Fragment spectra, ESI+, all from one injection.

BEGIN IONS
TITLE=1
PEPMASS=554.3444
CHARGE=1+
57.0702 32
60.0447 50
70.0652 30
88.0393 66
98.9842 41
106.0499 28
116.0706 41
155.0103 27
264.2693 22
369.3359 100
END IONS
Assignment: Fragment formulas: 369.3359 C23H45O3+, 88.0393 C3H6NO2+, 60.0447 C2H6NO+. [M+H]+ of LPS 20:0, C26H52NO9P. Confidence 0.91. RT = 3.7 min

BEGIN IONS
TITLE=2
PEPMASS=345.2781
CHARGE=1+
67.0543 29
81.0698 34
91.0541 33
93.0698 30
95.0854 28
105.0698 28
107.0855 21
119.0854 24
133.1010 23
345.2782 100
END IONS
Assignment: Ion formula C23H37O2+; adduct and structure open. Confidence 1.00. RT = 3.5 min

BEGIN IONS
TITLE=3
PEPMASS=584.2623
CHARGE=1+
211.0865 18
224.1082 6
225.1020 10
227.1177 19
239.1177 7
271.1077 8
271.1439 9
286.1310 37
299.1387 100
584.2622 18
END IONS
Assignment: No confident match or formula. RT = 3.3 min

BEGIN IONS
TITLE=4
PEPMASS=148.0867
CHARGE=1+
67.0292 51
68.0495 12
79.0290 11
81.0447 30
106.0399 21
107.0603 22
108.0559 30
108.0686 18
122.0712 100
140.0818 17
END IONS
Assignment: Main product ions: 122.0712 C6H8N3+, 108.0559 C5H6N3+, 67.0292 C3H3N2+. Tentative composition C8H10N3+. Confidence 0.61. RT = 5.3 min

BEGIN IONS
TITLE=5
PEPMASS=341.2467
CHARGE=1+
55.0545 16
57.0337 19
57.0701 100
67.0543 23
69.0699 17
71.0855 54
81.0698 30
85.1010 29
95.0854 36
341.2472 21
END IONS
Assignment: Fragment formulas: 95.0854 C7H11+, 85.1010 C6H13+, 81.0698 C6H9+, 71.0855 C5H11+, 67.0543 C5H7+, 57.0701 C4H9+. Tentative composition C23H33O2+. Confidence 0.57. RT = 3.2 min

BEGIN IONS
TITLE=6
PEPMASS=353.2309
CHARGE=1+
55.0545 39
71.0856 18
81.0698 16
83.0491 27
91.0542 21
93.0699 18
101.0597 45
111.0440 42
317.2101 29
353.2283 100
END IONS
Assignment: Not annotated. RT = 2.7 min

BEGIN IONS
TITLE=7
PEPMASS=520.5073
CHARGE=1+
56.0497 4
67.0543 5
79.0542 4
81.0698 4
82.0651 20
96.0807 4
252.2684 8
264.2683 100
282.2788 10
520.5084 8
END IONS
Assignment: Assigned ions: 282.2788 C18H36NO+, 264.2683 C18H34N+, 252.2684 C17H34N+, 82.0651 C5H8N+. Ion formula C34H66NO2+; adduct and structure open. Confidence 1.00. RT = 4.2 min

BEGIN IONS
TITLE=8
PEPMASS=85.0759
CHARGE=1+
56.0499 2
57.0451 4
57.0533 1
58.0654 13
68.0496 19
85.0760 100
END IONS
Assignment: Assigned ions: 68.0496 C4H6N+, 58.0654 C3H8N+. Ion formula C4H9N2+; adduct and structure open. Confidence 0.92. RT = 4.8 min

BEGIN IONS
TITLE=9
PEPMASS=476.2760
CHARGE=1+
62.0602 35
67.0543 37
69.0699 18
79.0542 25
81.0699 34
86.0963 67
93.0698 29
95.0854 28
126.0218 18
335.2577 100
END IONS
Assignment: Main product ions: 335.2577 C21H35O3+, 93.0698 C7H9+, 86.0963 C5H12N+, 81.0699 C6H9+, 67.0543 C5H7+, 62.0602 C2H8NO+. Ion formula C23H43NO7P+; adduct and structure open. Class: Glycerophospholipids. Confidence 1.00. RT = 2.8 min

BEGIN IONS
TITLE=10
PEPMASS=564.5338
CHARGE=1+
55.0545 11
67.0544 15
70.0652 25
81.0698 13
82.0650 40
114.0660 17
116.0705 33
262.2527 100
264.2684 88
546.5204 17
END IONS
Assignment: Main product ions: 264.2684 C18H34N+, 262.2527 C18H32N+, 116.0705 C5H10NO2+, 82.0650 C5H8N+. ceramide; Cer 36:2;O2; C36H69NO3; [M+H]+. RT = 4.2 min

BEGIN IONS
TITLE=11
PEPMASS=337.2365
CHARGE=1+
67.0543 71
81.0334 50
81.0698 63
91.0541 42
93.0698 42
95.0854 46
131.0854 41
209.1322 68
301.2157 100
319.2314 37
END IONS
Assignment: Fragments: 301.2157 C20H29O2+, 81.0698 C6H9+, 81.0334 C5H5O+, 67.0543 C5H7+. Ion C20H33O4+, likely [M+H]+ of C20H32O4; structure open. Confidence 0.80. RT = 2.6 min.
Chance of each structure: 28% PGB1, CCCCCC(O)C=CC1=C(CCCCCCC(=O)O)C(=O)CC1 as [M+H]+; 27% dinoprost, CCCCCC(O)C=CC1C(O)CC(O)C1CC=CCCCC(=O)O as [M+H-H2O]+; 3% CCC(O)C=CC1C(O)CC(O)C1CC=CCCCCCCC(=O)O as [M+H-H2O]+; 42% not listed

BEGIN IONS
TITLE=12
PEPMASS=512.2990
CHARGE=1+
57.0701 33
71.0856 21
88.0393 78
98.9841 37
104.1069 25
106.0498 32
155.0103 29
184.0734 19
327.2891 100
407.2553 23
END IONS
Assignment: Fragment formulas: 327.2891 C20H39O3+, 98.9841 H4O4P+, 88.0393 C3H6NO2+. [M+H]+ of LPS 17:0, C23H46NO9P. Confidence 0.91. RT = 3.1 min

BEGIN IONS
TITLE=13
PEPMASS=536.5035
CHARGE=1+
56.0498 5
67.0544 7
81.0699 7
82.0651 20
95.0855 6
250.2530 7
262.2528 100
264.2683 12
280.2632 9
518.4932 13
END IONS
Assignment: Assigned ions: 518.4932 C34H64NO2+, 280.2632 C18H34NO+, 264.2683 C18H34N+, 262.2528 C18H32N+, 82.0651 C5H8N+, 67.0544 C5H7+. Ion formula C34H66NO3+; adduct and structure open. Class: Sphingolipids. Confidence 1.00. RT = 4.0 min

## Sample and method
Organism: Mus musculus
Mass spectrometer: Q Exactive
Sample metadata: distance from anus: 35 cm; treatment: Trypanosoma cruzi infection; health: Chagas disease; time: 12 days post infection; setting: jejunum; method: C8 reverse phase, positive mode, Q Exactive ddMS2; material: small intestine tissue
Dataset: Mice GIMap Small-Intestine Positive
Repository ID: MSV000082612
